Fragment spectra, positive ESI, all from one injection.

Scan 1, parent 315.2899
75.0447 ... 100 [C3H7O2+]
83.0863 ... 13 [C6H11+]
88.0739 ... 10
95.0859 ... 11 [C7H11+]
97.1007 ... 29 [C7H13+]
98.1044 ... 16
111.0941 ... 10
111.1171 ... 39 [C8H15+]
125.1343 ... 12
141.1299 ... 26
141.1723 ... 10
142.1345 ... 11
149.0603 ... 9
161.1306 ... 16
235.2415 ... 12 [C17H31+ (C2H8O3 lost)]
242.1688 ... 11
245.2191 ... 13
247.2059 ... 18
253.2297 ... 9
263.2445 ... 10
264.2401 ... 23
281.2408 ... 9
282.0990 ... 10
297.2794 ... 15 [C19H37O2+ (H2O lost)]
299.2599 ... 78 [C18H35O3+ (CH4 lost)]
300.2613 ... 61
305.1467 ... 10
315.2875 ... 13 [C19H39O3+ (precursor)]
-> Ion formula C19H39O3+; adduct and structure open. Retention time: 595 s.

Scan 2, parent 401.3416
83.0842 ... 2
95.0867 ... 2
97.1015 ... 2
111.1160 ... 6 [C8H15+]
120.0804 ... 2
137.0597 ... 100 [C8H9O2+]
138.0629 ... 8
148.0496 ... 2
151.0740 ... 3
153.1629 ... 2
163.0763 ... 11 [C10H11O2+]
166.0917 ... 3
176.0796 ... 2
177.0921 ... 26 [C11H13O2+]
178.0907 ... 3
191.1065 ... 16 [C12H15O2+]
251.2759 ... 2
275.2021 ... 5 [C18H27O2+ (C9H18 lost)]
305.2232 ... 2
399.2502 ... 3
399.3237 ... 3
401.3426 ... 11 [C27H45O2+ (precursor)]
-> Ion formula C27H45O2+; adduct and structure open. Likely class: Prenol lipids. Retention time: 599 s.
Possible structures for C27H44O2 [M+H]+ (probability): CC(=CCCC1(C)CCc2cc(O)cc(C)c2O1)CCCC(C)CCCC(C)C 30%; none of these 70%

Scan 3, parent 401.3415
97.0993 ... 3
111.1177 ... 2
125.1320 ... 5 [C9H17+]
137.0599 ... 100 [C8H9O2+]
138.0620 ... 4
151.0757 ... 5 [C9H11O2+]
163.0755 ... 10 [C10H11O2+]
177.0918 ... 31 [C11H13O2+]
178.0946 ... 3
191.1078 ... 5 [C12H15O2+]
193.1219 ... 5 [C12H17O2+]
275.1967 ... 4
319.2641 ... 3
401.3447 ... 12 [C27H45O2+ (precursor)]
-> Ion formula C27H45O2+; adduct and structure open. Likely class: Prenol lipids. Retention time: 600 s.
Possible structures for C27H44O2 [M+H]+ (probability): CC(=CCCC1(C)CCc2cc(O)cc(C)c2O1)CCCC(C)CCCC(C)C 30%; none of these 70%

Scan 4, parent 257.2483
83.0492 ... 8 [C5H7O+ (C11H26O lost)]
83.0900 ... 5
85.1033 ... 9
89.0424 ... 3
89.0601 ... 18
93.0697 ... 3 [C7H9+ (C9H24O2 lost)]
97.0647 ... 5 [C6H9O+ (C10H24O lost)]
97.1033 ... 5
99.1171 ... 5 [C7H15+ (C9H18O2 lost)]
103.0750 ... 12 [C5H11O2+ (C11H22 lost)]
104.0777 ... 3
139.1124 ... 6 [C9H15O+ (C7H18O lost)]
163.1453 ... 3
173.1548 ... 2 [C10H21O2+ (C6H12 lost)]
201.1962 ... 6
205.1803 ... 4
223.0426 ... 4
231.2179 ... 3
233.2100 ... 3
239.1354 ... 3
239.2378 ... 2 [C16H31O+ (H2O lost)]
242.9652 ... 4
255.2021 ... 3
257.2469 ... 100 [C16H33O2+ (precursor)]
-> Ion formula C16H33O2+; adduct and structure open. Likely class: Fatty Acyls. Possibly formed in the source. Retention time: 600 s.

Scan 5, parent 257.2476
81.0728 ... 1
83.0866 ... 2 [C6H11+ (C10H22O2 lost)]
85.1025 ... 4 [C6H13+ (C10H20O2 lost)]
89.0602 ... 6
97.0671 ... 1
97.1017 ... 2 [C7H13+ (C9H20O2 lost)]
101.0601 ... 1 [C5H9O2+ (C11H24 lost)]
102.0634 ... 1
103.0749 ... 9 [C5H11O2+ (C11H22 lost)]
117.0910 ... 1 [C6H13O2+ (C10H20 lost)]
121.1021 ... 2 [C9H13+ (C7H20O2 lost)]
125.0946 ... 2
131.1107 ... 2
139.1167 ... 3
145.1221 ... 2 [C8H17O2+ (C8H16 lost)]
153.1269 ... 1
159.1354 ... 3
163.1534 ... 1
167.1217 ... 1
167.1467 ... 1
171.1226 ... 1
183.1406 ... 1
191.1624 ... 2
195.1847 ... 2
201.1790 ... 2
233.2134 ... 1
247.1213 ... 1
257.2474 ... 100 [C16H33O2+ (precursor)]
-> Ion formula C16H33O2+; adduct and structure open. Possibly formed in the source. Retention time: 601 s.

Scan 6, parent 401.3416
83.0846 ... 3
111.1198 ... 3
120.0793 ... 2
121.0657 ... 3
125.1347 ... 3
137.0596 ... 100 [C8H9O2+]
138.0638 ... 7
151.0750 ... 4 [C9H11O2+]
163.0757 ... 6 [C10H11O2+]
165.0895 ... 3
177.0917 ... 20 [C11H13O2+]
178.0965 ... 6
191.1084 ... 14 [C12H15O2+]
193.1200 ... 3
195.2137 ... 3
219.1366 ... 2
261.1873 ... 2
275.2013 ... 3
319.2633 ... 5 [C21H35O2+ (C6H10 lost)]
399.3191 ... 3
401.3415 ... 16 [C27H45O2+ (precursor)]
-> Ion formula C27H45O2+; adduct and structure open. Retention time: 601 s.
Possible structures for C27H44O2 [M+H]+ (probability): CC(=CCCC1(C)CCc2cc(O)cc(C)c2O1)CCCC(C)CCCC(C)C 30%; none of these 70%

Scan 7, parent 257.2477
81.0711 ... 1 [C6H9+ (C10H24O2 lost)]
83.0493 ... 2 [C5H7O+ (C11H26O lost)]
83.0861 ... 2 [C6H11+ (C10H22O2 lost)]
85.1003 ... 2 [C6H13+ (C10H20O2 lost)]
89.0593 ... 4
95.0860 ... 1 [C7H11+ (C9H22O2 lost)]
97.0649 ... 1 [C6H9O+ (C10H24O lost)]
97.0981 ... 2
97.9616 ... 1
101.0591 ... 2 [C5H9O2+ (C11H24 lost)]
103.0760 ... 6 [C5H11O2+ (C11H22 lost)]
111.0793 ... 3
117.0924 ... 1 [C6H13O2+ (C10H20 lost)]
121.1033 ... 2
125.0982 ... 1
129.0898 ... 1
131.1054 ... 1
135.1172 ... 2 [C10H15+ (C6H18O2 lost)]
139.1116 ... 1 [C9H15O+ (C7H18O lost)]
153.0854 ... 1
153.1271 ... 1
173.1531 ... 1 [C10H21O2+ (C6H12 lost)]
182.1630 ... 1
205.1810 ... 2
215.2016 ... 2 [C13H27O2+ (C3H6 lost)]
219.1954 ... 2
238.2235 ... 1
257.2480 ... 100 [C16H33O2+ (precursor)]
-> Ion formula C16H33O2+; adduct and structure open. Possibly formed in the source. Retention time: 602 s.

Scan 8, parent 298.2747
83.0860 ... 3
85.1005 ... 7 [C6H13+]
89.0611 ... 8
95.0848 ... 3
97.1018 ... 2
101.0628 ... 3
103.0757 ... 10 [C5H11O2+ (C13H25N lost)]
109.1008 ... 8 [C8H13+ (C10H23NO2 lost)]
111.0835 ... 3
116.1078 ... 3
135.1186 ... 3
137.1337 ... 4 [C10H17+ (C8H19NO2 lost)]
149.1324 ... 7 [C11H17+ (C7H19NO2 lost)]
163.1483 ... 2
191.1646 ... 3
225.2325 ... 2
228.2338 ... 8 [C14H30NO+ (C4H6O lost)]
239.2360 ... 43 [C16H31O+ (C2H5NO lost)]
240.2417 ... 4
257.2481 ... 100 [C16H33O2+ (C2H3N lost)]
258.2503 ... 20
275.2566 ... 31
276.2621 ... 5
298.2780 ... 10 [C18H36NO2+ (precursor)]
-> Ion formula C18H36NO2+; adduct and structure open. Retention time: 602 s.

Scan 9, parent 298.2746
81.0706 ... 7 [C6H9+]
83.0863 ... 4 [C6H11+]
85.1010 ... 12 [C6H13+]
89.0595 ... 8
95.0860 ... 5 [C7H11+]
103.0727 ... 5
123.1171 ... 5 [C9H15+ (C9H21NO2 lost)]
135.1180 ... 2
153.1281 ... 2
159.1403 ... 3
167.1411 ... 3
219.2096 ... 3
221.2284 ... 3
228.2336 ... 7 [C14H30NO+ (C4H6O lost)]
239.2367 ... 34 [C16H31O+ (C2H5NO lost)]
240.2384 ... 8
257.2484 ... 100 [C16H33O2+ (C2H3N lost)]
258.2490 ... 17
275.2572 ... 30
276.2584 ... 5
279.2131 ... 2
-> Ion formula C18H36NO2+; adduct and structure open. Retention time: 603 s.

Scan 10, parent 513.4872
83.0841 ... 5
85.1010 ... 4
95.0869 ... 6 [C7H11+]
97.1022 ... 3
99.1171 ... 4 [C7H15+]
109.1000 ... 6
111.1236 ... 2
123.1152 ... 2
137.1301 ... 3
142.0262 ... 5
221.2283 ... 5 [C16H29+]
234.2061 ... 3
239.2373 ... 100 [C16H31O+]
240.2411 ... 17
257.2466 ... 62 [C16H33O2+]
258.2488 ... 11
259.2519 ... 2
275.2569 ... 20 [C16H35O3+]
276.2560 ... 3
493.3295 ... 2
511.3794 ... 2
-> Ion formula C32H65O4+; adduct and structure open. Retention time: 603 s.

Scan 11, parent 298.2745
81.0699 ... 7 [C6H9+]
83.0854 ... 6 [C6H11+]
85.1028 ... 5
89.0602 ... 4
93.0715 ... 3
95.0851 ... 7 [C7H11+]
103.0754 ... 2
109.1007 ... 6 [C8H13+ (C10H23NO2 lost)]
135.1259 ... 2
137.1327 ... 3
139.1496 ... 2
145.1218 ... 3
151.1475 ... 3
163.1498 ... 3
228.2301 ... 6
239.2067 ... 4
239.2382 ... 51 [C16H31O+ (C2H5NO lost)]
240.2406 ... 8
257.2491 ... 100 [C16H33O2+ (C2H3N lost)]
258.2508 ... 21
275.2574 ... 45
276.2622 ... 8
298.2757 ... 7 [C18H36NO2+ (precursor)]
-> Ion formula C18H36NO2+; adduct and structure open. Retention time: 604 s.

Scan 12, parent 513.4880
81.0708 ... 3
83.0834 ... 6
85.1018 ... 5 [C6H13+]
95.0860 ... 7 [C7H11+]
97.1004 ... 3
99.1164 ... 3
109.1012 ... 7 [C8H13+]
123.1177 ... 5 [C9H15+]
137.1349 ... 2
139.1553 ... 2
151.1529 ... 2
221.2272 ... 5 [C16H29+]
239.2371 ... 100 [C16H31O+]
240.2393 ... 20
257.2485 ... 61 [C16H33O2+]
258.2505 ... 9
275.2571 ... 32 [C16H35O3+]
298.2688 ... 4
511.3516 ... 2
-> Ion formula C32H65O4+; adduct and structure open. Retention time: 604 s.

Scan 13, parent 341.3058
75.0441 ... 13 [C3H7O2+]
81.0690 ... 47 [C6H9+]
83.0852 ... 32 [C6H11+]
93.0549 ... 22 [C3H9O3+]
95.0854 ... 69 [C7H11+]
97.1012 ... 58 [C7H13+]
109.1029 ... 41
111.1161 ... 35 [C8H15+]
113.0950 ... 17 [C7H13O+]
123.1161 ... 31 [C9H15+]
125.1345 ... 25
137.1325 ... 25 [C10H17+]
153.1610 ... 17
165.1655 ... 24
179.1827 ... 17
183.1715 ... 11
199.1347 ... 10 [C11H19O3+ (C10H22 lost)]
249.2571 ... 57 [C18H33+ (C3H8O3 lost)]
250.2602 ... 21
255.2273 ... 11
261.1345 ... 10
267.1992 ... 12
267.2674 ... 100 [C18H35O+ (C3H6O2 lost)]
268.2703 ... 9
269.2726 ... 18
324.3096 ... 13
325.3297 ... 11
332.7366 ... 10
-> Ion formula C21H41O3+; adduct and structure open. Retention time: 611 s.

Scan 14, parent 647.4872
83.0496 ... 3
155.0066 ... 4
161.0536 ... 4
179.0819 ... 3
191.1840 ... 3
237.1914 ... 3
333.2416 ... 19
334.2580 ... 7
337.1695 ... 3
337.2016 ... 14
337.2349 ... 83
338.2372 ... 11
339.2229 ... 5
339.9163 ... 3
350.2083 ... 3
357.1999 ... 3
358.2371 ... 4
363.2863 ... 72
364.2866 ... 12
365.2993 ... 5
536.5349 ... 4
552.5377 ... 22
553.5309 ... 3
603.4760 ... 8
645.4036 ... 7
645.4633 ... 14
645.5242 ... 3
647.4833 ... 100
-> Unassigned. Retention time: 613 s.

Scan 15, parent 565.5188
83.0856 ... 4 [C6H11+]
93.0699 ... 4
97.0650 ... 5
97.0995 ... 5
109.1009 ... 5 [C8H13+]
111.1180 ... 4 [C8H15+]
115.0745 ... 3
121.1012 ... 7 [C9H13+]
125.1002 ... 4
129.0921 ... 5
135.1153 ... 9
145.0866 ... 4
149.1320 ... 5 [C11H17+]
157.1258 ... 4
163.1459 ... 7
191.1796 ... 5 [C14H23+]
213.1814 ... 5
247.2416 ... 16 [C18H31+]
265.2526 ... 100 [C18H33O+]
266.2560 ... 15
283.2623 ... 81 [C18H35O2+]
284.2680 ... 14
529.4979 ... 11 [C36H65O2+ (2 H2O lost)]
530.4971 ... 4
547.5068 ... 24 [C36H67O3+ (H2O lost)]
548.5084 ... 5
563.3851 ... 4
563.4633 ... 3
-> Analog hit: DG 36:2 | [M+H]+ | delta -56.0262 | -C3H4O. Formula C36H68O4, [M+H]+. Treat the relationship as a lead only. Retention time: 614 s.

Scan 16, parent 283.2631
83.0853 ... 22 [C6H11+]
85.1027 ... 31
95.0863 ... 17 [C7H11+ (C11H24O2 lost)]
97.1010 ... 21 [C7H13+ (C11H22O2 lost)]
102.0922 ... 10
121.1007 ... 19 [C9H13+ (C9H22O2 lost)]
125.0955 ... 18 [C8H13O+ (C10H22O lost)]
129.0914 ... 14 [C7H13O2+ (C11H22 lost)]
135.1192 ... 23
139.1121 ... 24 [C9H15O+ (C9H20O lost)]
149.1325 ... 14 [C11H17+ (C7H18O2 lost)]
157.1230 ... 16 [C9H17O2+ (C9H18 lost)]
163.1477 ... 11
167.1428 ... 20 [C11H19O+ (C7H16O lost)]
171.1374 ... 10 [C10H19O2+ (C8H16 lost)]
177.1667 ... 10
181.1595 ... 15 [C12H21O+ (C6H14O lost)]
185.1574 ... 15
195.1723 ... 19
199.1689 ... 17 [C12H23O2+ (C6H12 lost)]
209.1895 ... 11 [C14H25O+ (C4H10O lost)]
213.1830 ... 13
227.2001 ... 12 [C14H27O2+ (C4H8 lost)]
247.2417 ... 60 [C18H31+ (2 H2O lost)]
248.2504 ... 11
265.2521 ... 100 [C18H33O+ (H2O lost)]
266.2538 ... 22
283.2617 ... 39 [C18H35O2+ (precursor)]
-> Ion formula C18H35O2+; adduct and structure open. Retention time: 615 s.

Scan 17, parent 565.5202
81.0716 ... 9
83.0847 ... 6 [C6H11+]
95.0853 ... 9 [C7H11+]
97.1025 ... 7 [C7H13+]
115.0743 ... 5 [C6H11O2+]
121.1025 ... 9 [C9H13+]
149.1307 ... 6
153.1259 ... 6
163.1490 ... 7 [C12H19+]
185.1587 ... 4
191.1802 ... 4 [C14H23+]
199.1675 ... 7
213.1844 ... 8 [C13H25O2+]
228.2054 ... 5
247.2442 ... 19 [C18H31+]
248.2426 ... 4
265.2525 ... 100 [C18H33O+]
266.2556 ... 18
283.2637 ... 100 [C18H35O2+]
284.2666 ... 12
529.5069 ... 15
530.5152 ... 4
547.5019 ... 23
548.5172 ... 5
562.3564 ... 4
563.3095 ... 4
563.3710 ... 6
563.4123 ... 10
-> Ion formula C36H69O4+; adduct and structure open. Retention time: 615 s.

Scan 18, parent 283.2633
81.0695 ... 11 [C6H9+]
83.0879 ... 11
85.1007 ... 10 [C6H13+ (C12H22O2 lost)]
97.0657 ... 19 [C6H9O+ (C12H26O lost)]
97.1020 ... 13 [C7H13+ (C11H22O2 lost)]
99.0826 ... 10
101.0583 ... 8
109.1015 ... 11 [C8H13+ (C10H22O2 lost)]
111.0773 ... 17
121.1022 ... 10 [C9H13+ (C9H22O2 lost)]
123.1165 ... 11 [C9H15+ (C9H20O2 lost)]
125.0936 ... 17
125.1315 ... 11 [C9H17+ (C9H18O2 lost)]
135.1171 ... 25 [C10H15+ (C8H20O2 lost)]
139.1112 ... 9 [C9H15O+ (C9H20O lost)]
149.1347 ... 17
153.1283 ... 12 [C10H17O+ (C8H18O lost)]
163.1500 ... 8
171.1373 ... 13 [C10H19O2+ (C8H16 lost)]
177.1630 ... 8
181.1576 ... 17
195.1746 ... 14 [C13H23O+ (C5H12O lost)]
199.1700 ... 11 [C12H23O2+ (C6H12 lost)]
247.2416 ... 45 [C18H31+ (2 H2O lost)]
248.2467 ... 9
265.2532 ... 100 [C18H33O+ (H2O lost)]
266.2535 ... 22
283.2654 ... 49 [C18H35O2+ (precursor)]
-> Ion formula C18H35O2+; adduct and structure open. Retention time: 616 s.

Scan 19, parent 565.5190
83.0862 ... 13 [C6H11+]
85.1018 ... 5 [C6H13+]
95.0850 ... 8 [C7H11+]
111.0802 ... 4 [C7H11O+]
121.1007 ... 9 [C9H13+]
123.1158 ... 6 [C9H15+]
135.1156 ... 7
149.1308 ... 5
151.1463 ... 6
153.1278 ... 7 [C10H17O+]
163.1503 ... 5
177.1650 ... 6 [C13H21+]
185.1523 ... 7
195.1723 ... 5
199.1692 ... 6 [C12H23O2+]
209.1947 ... 5
213.1851 ... 8 [C13H25O2+]
227.2004 ... 5 [C14H27O2+]
247.2435 ... 15 [C18H31+]
265.2519 ... 100 [C18H33O+]
266.2575 ... 18
283.1887 ... 5 [C16H27O4+]
283.2636 ... 81 [C18H35O2+]
284.2649 ... 14
529.4984 ... 16 [C36H65O2+ (2 H2O lost)]
530.4984 ... 5
547.5078 ... 13 [C36H67O3+ (H2O lost)]
548.5140 ... 5
-> Ion formula C36H69O4+; adduct and structure open. Retention time: 621 s.

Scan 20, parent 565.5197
81.0717 ... 6
83.0867 ... 4 [C6H11+]
85.1050 ... 5
97.0655 ... 8 [C6H9O+]
97.1009 ... 11 [C7H13+]
125.0976 ... 4 [C8H13O+]
129.0911 ... 7 [C7H13O2+]
135.1145 ... 6
136.1195 ... 5
139.1097 ... 5
143.1066 ... 8 [C8H15O2+]
149.1300 ... 6
153.1257 ... 6
157.1228 ... 5 [C9H17O2+]
163.1479 ... 4 [C12H19+]
177.1604 ... 4
181.1592 ... 5 [C12H21O+]
185.1506 ... 6
227.2004 ... 7 [C14H27O2+]
247.2418 ... 23 [C18H31+]
265.2518 ... 94 [C18H33O+]
266.2540 ... 13
283.2637 ... 100 [C18H35O2+]
284.2680 ... 19
529.4960 ... 13 [C36H65O2+ (2 H2O lost)]
530.5068 ... 7
547.5084 ... 13 [C36H67O3+ (H2O lost)]
548.5134 ... 6
-> Ion formula C36H69O4+; adduct and structure open. Likely class: Fatty Acyls. Retention time: 623 s.

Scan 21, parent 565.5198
81.0709 ... 9 [C6H9+]
95.0845 ... 6 [C7H11+]
111.1159 ... 6 [C8H15+]
121.1028 ... 7
129.1294 ... 5
135.1165 ... 13 [C10H15+]
139.1102 ... 9
149.1308 ... 6
157.1205 ... 9
163.1489 ... 7 [C12H19+]
185.1586 ... 8
191.1771 ... 10
195.1744 ... 6 [C13H23O+]
199.1692 ... 7 [C12H23O2+]
227.1963 ... 8
247.2400 ... 18
265.2519 ... 76 [C18H33O+]
266.2545 ... 14
283.2194 ... 7
283.2628 ... 100 [C18H35O2+]
284.2654 ... 19
529.5013 ... 13 [C36H65O2+ (2 H2O lost)]
530.5000 ... 8
547.5061 ... 18 [C36H67O3+ (H2O lost)]
562.3457 ... 6
563.3445 ... 5
563.3977 ... 10
563.4733 ... 5
-> Ion formula C36H69O4+; adduct and structure open. Retention time: 624 s.

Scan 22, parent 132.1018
86.0972 ... 100 [C5H12N+ (CH2O2 lost)]
90.0546 ... 6 [C3H8NO2+ (C3H6 lost)]
109.0209 ... 8
121.9649 ... 7
132.1022 ... 50 [C6H14NO2+ (precursor)]
-> Likely formula C6H13NO2 ([M+H]+, ion C6H14NO2+). Likely class: Carboxylic acids and derivatives. Retention time: 624 s.
Possible structures for C6H13NO2 [M+H]+ (probability): Isoleucine, CCC(C)C(N)C(=O)O 30%; Leucine, CC(C)CC(N)C(=O)O 4%; none of these 66%

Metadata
Sample origin: Mus musculus
Mass spectrometer: maXis
Sample metadata: material: cecum; treatment: saline, Streptococcus
Dataset: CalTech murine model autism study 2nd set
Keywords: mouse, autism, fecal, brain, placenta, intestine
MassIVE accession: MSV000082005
